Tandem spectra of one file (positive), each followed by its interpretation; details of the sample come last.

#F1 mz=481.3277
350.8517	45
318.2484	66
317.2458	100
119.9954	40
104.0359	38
No confident match or formula. tR 362 s.

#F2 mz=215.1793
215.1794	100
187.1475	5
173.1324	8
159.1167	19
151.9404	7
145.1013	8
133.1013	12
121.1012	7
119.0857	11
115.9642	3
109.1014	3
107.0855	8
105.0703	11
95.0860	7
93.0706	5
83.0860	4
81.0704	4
The ion is C16H23+. tR 360 s.
Annotated peaks: m/z 215.1794 C16H23+ precursor; m/z 173.1324 C13H17+ loss of C3H6; m/z 159.1167 C12H15+ loss of C4H8; m/z 145.1013 C11H13+ loss of C5H10; m/z 133.1013 C10H13+ loss of C6H10; m/z 121.1012 C9H13+ loss of C7H10; m/z 119.0857 C9H11+ loss of C7H12; m/z 109.1014 C8H13+; m/z 107.0855 C8H11+; m/z 105.0703 C8H9+; m/z 95.0860 C7H11+; m/z 93.0706 C7H9+; m/z 83.0860 C6H11+; m/z 81.0704 C6H9+

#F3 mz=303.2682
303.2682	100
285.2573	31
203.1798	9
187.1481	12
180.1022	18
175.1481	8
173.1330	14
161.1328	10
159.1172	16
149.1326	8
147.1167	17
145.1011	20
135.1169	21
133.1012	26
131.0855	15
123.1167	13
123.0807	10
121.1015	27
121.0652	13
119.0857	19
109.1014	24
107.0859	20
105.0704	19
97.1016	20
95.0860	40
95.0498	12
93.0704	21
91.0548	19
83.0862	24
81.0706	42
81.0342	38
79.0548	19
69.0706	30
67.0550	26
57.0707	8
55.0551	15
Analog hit: FA 20:3 | [M+H-H2O]+ | delta +14.0157 | +CH2. Ion formula C21H35O+. Most simply one more CH2 (methylated form or homolog), position undetermined. The scaffold is a hypothesis. tR 362 s.
Annotated peaks: m/z 303.2682 C21H35O+ precursor; m/z 285.2573 C21H33+ loss of H2O; m/z 203.1798 C15H23+; m/z 187.1481 C14H19+; m/z 175.1481 C13H19+; m/z 173.1330 C13H17+; m/z 161.1328 C12H17+; m/z 159.1172 C12H15+; m/z 149.1326 C11H17+; m/z 147.1167 C11H15+; m/z 145.1011 C11H13+; m/z 135.1169 C10H15+; m/z 133.1012 C10H13+; m/z 131.0855 C10H11+; m/z 123.1167 C9H15+; m/z 121.1015 C9H13+; m/z 119.0857 C9H11+; m/z 109.1014 C8H13+; m/z 107.0859 C8H11+; m/z 105.0704 C8H9+; m/z 97.1016 C7H13+; m/z 95.0860 C7H11+; m/z 93.0704 C7H9+; m/z 91.0548 C7H7+; m/z 83.0862 C6H11+; m/z 81.0706 C6H9+; m/z 79.0548 C6H7+; m/z 69.0706 C5H9+; m/z 67.0550 C5H7+; m/z 57.0707 C4H9+; m/z 55.0551 C4H7+

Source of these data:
Organism or sample type: Homo sapiens
Acquired on: Q Exactive
Material: feces
Extract: methanol-water (1:1)
Method: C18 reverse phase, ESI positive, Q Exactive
Treatment: anti-inflammatory diet
Clinical group: rheumatoid arthritis
Time: visit T1
Project: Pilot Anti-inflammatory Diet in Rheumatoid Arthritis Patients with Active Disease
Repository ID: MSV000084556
